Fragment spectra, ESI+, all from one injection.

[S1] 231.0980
70.0289 11 C3H4NO+
83.0607 6 C4H7N2+
84.0809 16 C5H10N+
84.9599 4
85.0399 51 C3H5N2O+
86.0603 5 C4H8NO+
86.0968 4 C5H12N+
87.0443 42 C4H7O2+
89.0600 19 C4H9O2+
95.0490 5 C6H7O+
99.0446 5 C5H7O2+
99.0555 19 C4H7N2O+
101.0608 4
107.0706 5 C4H11O3+
113.0348 68 C4H5N2O2+
119.0709 10 C5H11O3+
121.1017 5
126.0924 9
126.1023 6
127.0505 100 C5H7N2O2+
127.0868 12 C6H11N2O+
128.9544 6
129.0659 9 C5H9N2O2+
130.0867 18 C6H12NO2+
141.0008 30
145.0614 7 C5H9N2O3+ (C4H6O2 lost)
158.0273 15
171.0114 8
213.1234 4
214.0513 5
Interpretation: Composition C9H15N2O5+; not identified further. RT = 371 s

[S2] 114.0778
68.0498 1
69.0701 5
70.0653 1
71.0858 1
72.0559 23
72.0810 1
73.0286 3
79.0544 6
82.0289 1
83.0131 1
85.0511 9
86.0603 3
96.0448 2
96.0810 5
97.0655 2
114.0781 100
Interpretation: C3H8N5+; most likely C3H7N5 as [M+H]+. No structure assigned. RT = 381 s.
Structure candidates for C3H7N5 [M+H]+, most likely first: 0.40 1,4-dihydro-1,3,5-triazine-2,6-diamine, NC1=NCN=C(N)N1; 0.60 something else

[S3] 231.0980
56.0133 4 C2H2NO+
59.0495 8 C3H7O+
70.0289 36 C3H4NO+
84.0809 18 C5H10N+
85.0398 48 C3H5N2O+
86.0601 11 C4H8NO+
87.0443 59 C4H7O2+
88.0393 8 C3H6NO2+
89.0599 25 C4H9O2+
99.0556 39 C4H7N2O+
107.0702 5 C4H11O3+
113.0349 100 C4H5N2O2+
114.0551 6 C5H8NO2+
119.0706 16 C5H11O3+
126.0916 7
127.0506 36 C5H7N2O2+
127.0870 11 C6H11N2O+
130.0867 10 C6H12NO2+
141.0009 12
145.0614 8 C5H9N2O3+ (C4H6O2 lost)
155.0706 5 C8H11O3+ (CH4N2O2 lost)
158.0276 9
Interpretation: Composition C9H15N2O5+; not identified further. RT = 375 s

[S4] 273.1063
113.0350 10 C4H5N2O2+
129.0526 100 C4H10NaO3+
167.0432 11 C5H8N2NaO3+
184.0586 5 C6H11NNaO4+ (C3H7NO2 lost)
273.1063 40 precursor
Interpretation: C9H18N2NaO6+; most likely C9H18N2O6 as [M+Na]+. No structure assigned. RT = 375 s

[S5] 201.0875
57.0339 67 C3H5O+
58.0291 6 C2H4NO+
73.0286 56 C3H5O2+
84.0446 19 C4H6NO+
85.0399 25 C3H5N2O+
86.0602 6 C4H8NO+
87.0442 26 C4H7O2+
89.0601 5 C4H9O2+
93.0576 18 C6H7N+•
94.0654 28 C6H8N+
96.0446 6 C5H6NO+
97.0398 5 C4H5N2O+
99.0444 6 C5H7O2+
101.0600 100 C5H9O2+
103.0393 27 C4H7O3+ (C4H6N2O lost)
108.0114 5
113.0348 34 C4H5N2O2+ (C4H8O2 lost)
114.0553 37 C5H8NO2+ (C3H5NO2 lost)
127.0503 7 C5H7N2O2+ (C3H6O2 lost)
156.0116 8
157.0610 5 C6H9N2O3+ (C2H4O lost)
158.0817 11 C7H12NO3+ (HNCO lost)
Interpretation: Composition C8H13N2O4+; not identified further. RT = 375 s

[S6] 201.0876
57.0339 43 C3H5O+
73.0286 93 C3H5O2+
84.0447 9 C4H6NO+
85.0399 20 C3H5N2O+
87.0443 27 C4H7O2+
99.0444 4 C5H7O2+
101.0600 58 C5H9O2+
103.0393 15 C4H7O3+ (C4H6N2O lost)
113.0349 21 C4H5N2O2+ (C4H8O2 lost)
114.0553 100 C5H8NO2+ (C3H5NO2 lost)
117.0548 6 C5H9O3+ (C3H4N2O lost)
128.0345 6 C5H6NO3+ (C3H7NO lost)
158.0816 12 C7H12NO3+ (HNCO lost)
Interpretation: Composition C8H13N2O4+; not identified further. RT = 379 s

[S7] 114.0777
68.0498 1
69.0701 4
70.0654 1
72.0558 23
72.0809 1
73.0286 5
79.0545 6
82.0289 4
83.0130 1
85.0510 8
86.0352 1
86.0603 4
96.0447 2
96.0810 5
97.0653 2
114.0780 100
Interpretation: C3H8N5+; most likely C3H7N5 as [M+H]+. No structure assigned. RT = 385 s.
Structure candidates for C3H7N5 [M+H]+, most likely first: 0.40 1,4-dihydro-1,3,5-triazine-2,6-diamine, NC1=NCN=C(N)N1; 0.60 something else

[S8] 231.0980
56.0134 5 C2H2NO+
57.0338 4 C3H5O+
59.0495 12 C3H7O+
69.0450 6 C3H5N2+
70.0290 100 C3H4NO+
73.0285 9 C3H5O2+
84.0446 15 C4H6NO+
85.0398 42 C3H5N2O+
86.0602 15 C4H8NO+
87.0443 89 C4H7O2+
88.0394 5 C3H6NO2+
89.0599 43 C4H9O2+
99.0555 29 C4H7N2O+
101.0599 4
107.0705 6 C4H11O3+
113.0348 57 C4H5N2O2+
114.0552 15 C5H8NO2+
119.0705 22 C5H11O3+
127.0504 21 C5H7N2O2+
128.0344 6 C5H6NO3+
Interpretation: Composition C9H15N2O5+; not identified further. RT = 384 s

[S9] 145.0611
56.0135 19 C2H2NO+ (C3H7NO2 lost)
57.0451 6 C2H5N2+ (C3H4O3 lost)
58.0291 15 C2H4NO+ (C3H5NO2 lost)
60.0559 9
67.0546 6
70.0290 100 C3H4NO+ (C2H5NO2 lost)
72.0446 89 C3H6NO+ (C2H3NO2 lost)
73.0285 12 C3H5O2+ (C2H4N2O lost)
74.0603 39 C3H8NO+ (C2HNO2 lost)
74.0966 25
76.0394 28 C2H6NO2+ (C3H3NO lost)
81.0700 11
82.9472 7
83.0609 6 C4H7N2+ (CH2O3 lost)
83.9602 32
85.0399 77 C3H5N2O+ (C2H4O2 lost)
85.0651 16
86.0605 5 C4H8NO+ (CHNO2 lost)
86.0967 11
86.9429 9
87.0557 7 C3H7N2O+ (C2H2O2 lost)
88.0396 34 C3H6NO2+ (C2H3NO lost)
88.0758 7
99.0446 7
99.0551 5 C4H7N2O+ (CH2O2 lost)
100.0758 52
100.9588 19
101.0348 7 C3H5N2O2+ (C2H4O lost)
102.0553 10 C4H8NO2+ (HNCO lost)
109.1020 5
113.0349 56 C4H5N2O2+ (CH4O lost)
115.0505 74 C4H7N2O2+ (CH2O lost)
127.0218 14
127.9501 10
128.1075 10
145.0625 14 precursor
Interpretation: C5H9N2O3+; most likely C5H8N2O3 as [M+H]+. No structure assigned. RT = 374 s

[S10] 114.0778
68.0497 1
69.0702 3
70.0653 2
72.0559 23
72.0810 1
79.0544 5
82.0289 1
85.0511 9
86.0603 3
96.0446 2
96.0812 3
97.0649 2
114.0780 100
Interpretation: C3H8N5+; most likely C3H7N5 as [M+H]+. No structure assigned. RT = 373 s.
Structure candidates for C3H7N5 [M+H]+, most likely first: 0.40 1,4-dihydro-1,3,5-triazine-2,6-diamine, NC1=NCN=C(N)N1; 0.60 something else

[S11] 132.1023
60.0559 5
62.0601 5 C2H8NO+ (C4H6O lost)
70.0655 6 C4H8N+ (C2H6O2 lost)
71.0494 27 C4H7O+ (C2H7NO lost)
86.0602 5 C4H8NO+ (C2H6O lost)
86.0966 44 C5H12N+ (CH2O2 lost)
87.9592 6
88.0760 10 C4H10NO+ (C2H4O lost)
89.0599 43 C4H9O2+ (C2H5N lost)
90.0550 7 C3H8NO2+ (C3H6 lost)
100.0760 100 C5H10NO+ (CH4O lost)
104.0195 7
114.0553 5
114.0916 12 C6H12NO+ (H2O lost)
115.0758 5 C6H11O2+ (NH3 lost)
115.0951 5
132.1023 46 precursor
Interpretation: Composition C6H14NO2+; not identified further. RT = 375 s

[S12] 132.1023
62.0603 9 C2H8NO+ (C4H6O lost)
70.0654 7 C4H8N+ (C2H6O2 lost)
71.0493 5 C4H7O+ (C2H7NO lost)
72.0446 6 C3H6NO+ (C3H8O lost)
86.0603 5 C4H8NO+ (C2H6O lost)
86.0967 41 C5H12N+ (CH2O2 lost)
87.9596 5
88.0760 7 C4H10NO+ (C2H4O lost)
89.0598 4 C4H9O2+ (C2H5N lost)
90.0554 8 C3H8NO2+ (C3H6 lost)
100.0760 100 C5H10NO+ (CH4O lost)
104.0195 6
114.0554 8
114.0918 14 C6H12NO+ (H2O lost)
115.0757 5 C6H11O2+ (NH3 lost)
132.1023 53 precursor
Interpretation: Composition C6H14NO2+; not identified further. RT = 379 s

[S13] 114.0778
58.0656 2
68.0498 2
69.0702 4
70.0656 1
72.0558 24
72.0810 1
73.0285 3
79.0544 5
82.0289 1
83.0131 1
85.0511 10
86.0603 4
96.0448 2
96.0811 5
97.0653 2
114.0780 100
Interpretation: C3H8N5+; most likely C3H7N5 as [M+H]+. No structure assigned. RT = 377 s.
Structure candidates for C3H7N5 [M+H]+, most likely first: 0.40 1,4-dihydro-1,3,5-triazine-2,6-diamine, NC1=NCN=C(N)N1; 0.60 something else

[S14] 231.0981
56.0135 6 C2H2NO+
59.0495 15 C3H7O+
70.0290 64 C3H4NO+
72.0448 6 C3H6NO+
73.0288 6 C3H5O2+
84.0447 7 C4H6NO+
84.0811 7 C5H10N+
85.0399 75 C3H5N2O+
86.0602 11 C4H8NO+
87.0443 87 C4H7O2+
88.0395 6 C3H6NO2+
89.0600 48 C4H9O2+
97.0398 5 C4H5N2O+
99.0445 4 C5H7O2+
99.0555 32 C4H7N2O+
107.0706 10 C4H11O3+
113.0349 100 C4H5N2O2+
114.0554 13 C5H8NO2+
119.0707 20 C5H11O3+
126.0917 13
127.0506 25 C5H7N2O2+
127.0872 7 C6H11N2O+
128.0348 7 C5H6NO3+
128.9538 4
130.0869 8 C6H12NO2+
141.0010 9
145.0611 5 C5H9N2O3+ (C4H6O2 lost)
158.0277 8
Interpretation: Composition C9H15N2O5+; not identified further. RT = 380 s

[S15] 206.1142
58.0655 11 C3H8N+
76.0759 27 C3H10NO+
88.0396 100 C3H6NO2+
102.0552 7 C4H8NO2+
119.0818 5 C4H11N2O2+ (C3H5NO2 lost)
145.0975 33 C6H13N2O2+ (CH3NO2 lost)
150.0273 4
170.1178 6
188.1285 9
206.1167 5
Interpretation: C7H16N3O4+; most likely C7H15N3O4 as [M+H]+. No structure assigned. Likely class: Carboxylic acids and derivatives. RT = 381 s

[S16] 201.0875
57.0339 57 C3H5O+
58.0290 4 C2H4NO+
68.0497 5 C4H6N+
70.0289 7 C3H4NO+
73.0286 90 C3H5O2+
83.0606 27 C4H7N2+
84.0447 14 C4H6NO+
85.0398 24 C3H5N2O+
86.0600 7 C4H8NO+
87.0443 28 C4H7O2+
88.0394 5 C3H6NO2+
95.0855 5 C7H11+
96.0446 5 C5H6NO+
97.0398 5 C4H5N2O+
99.0445 4 C5H7O2+
99.0555 10 C4H7N2O+
100.0395 5 C4H6NO2+
101.0600 81 C5H9O2+
103.0393 23 C4H7O3+ (C4H6N2O lost)
113.0347 41 C4H5N2O2+ (C4H8O2 lost)
114.0553 100 C5H8NO2+ (C3H5NO2 lost)
127.0503 19 C5H7N2O2+ (C3H6O2 lost)
129.0659 5 C5H9N2O2+ (C3H4O2 lost)
157.0611 6 C6H9N2O3+ (C2H4O lost)
158.0814 15 C7H12NO3+ (HNCO lost)
171.0764 4 C7H11N2O3+ (CH2O lost)
Interpretation: Composition C8H13N2O4+; not identified further. RT = 382 s

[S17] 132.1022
62.0603 8 C2H8NO+ (C4H6O lost)
70.0652 8 C4H8N+ (C2H6O2 lost)
72.0446 5 C3H6NO+ (C3H8O lost)
86.0602 5 C4H8NO+ (C2H6O lost)
86.0966 34 C5H12N+ (CH2O2 lost)
87.9593 4
88.0759 8 C4H10NO+ (C2H4O lost)
90.0550 5 C3H8NO2+ (C3H6 lost)
100.0760 100 C5H10NO+ (CH4O lost)
104.0196 6
114.0553 6
114.0918 11 C6H12NO+ (H2O lost)
115.0757 7 C6H11O2+ (NH3 lost)
132.1023 45 precursor
Interpretation: C6H14NO2+; most likely C6H13NO2 as [M+H]+. No structure assigned. RT = 384 s.
Structure candidates for C6H13NO2 [M+H]+, most likely first: 0.13 Leucine, CC(C)CC(N)C(=O)O; 0.05 NAE 4:0, CCCC(=O)NCCO; 0.03 N-(2-hydroxyethyl)-2-methylpropanamide, CC(C)C(=O)NCCO; 0.79 something else

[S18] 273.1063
112.0507 6
113.0349 19 C4H5N2O2+
126.0303 46
126.0778 12
129.0526 100 C4H10NaO3+
138.0303 11
167.0431 10 C5H8N2NaO3+
184.0584 5 C6H11NNaO4+ (C3H7NO2 lost)
201.0872 10 C8H13N2O4+ (CH5NaO2 lost)
212.0536 96 C7H11NNaO5+ (C2H7NO lost)
241.0800 59 C8H14N2NaO5+ (CH4O lost)
273.1059 47 precursor
Interpretation: C9H18N2NaO6+; most likely C9H18N2O6 as [M+Na]+. No structure assigned. RT = 379 s

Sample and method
Acquired on: Q Exactive
Preparation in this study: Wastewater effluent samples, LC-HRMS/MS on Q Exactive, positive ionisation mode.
Sample: material: wastewater effluent; method: positive mode LC-MS/MS Q Exactive
Study: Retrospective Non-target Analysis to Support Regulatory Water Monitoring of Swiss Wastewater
Tags: wastewater, wastewater effluent
MassIVE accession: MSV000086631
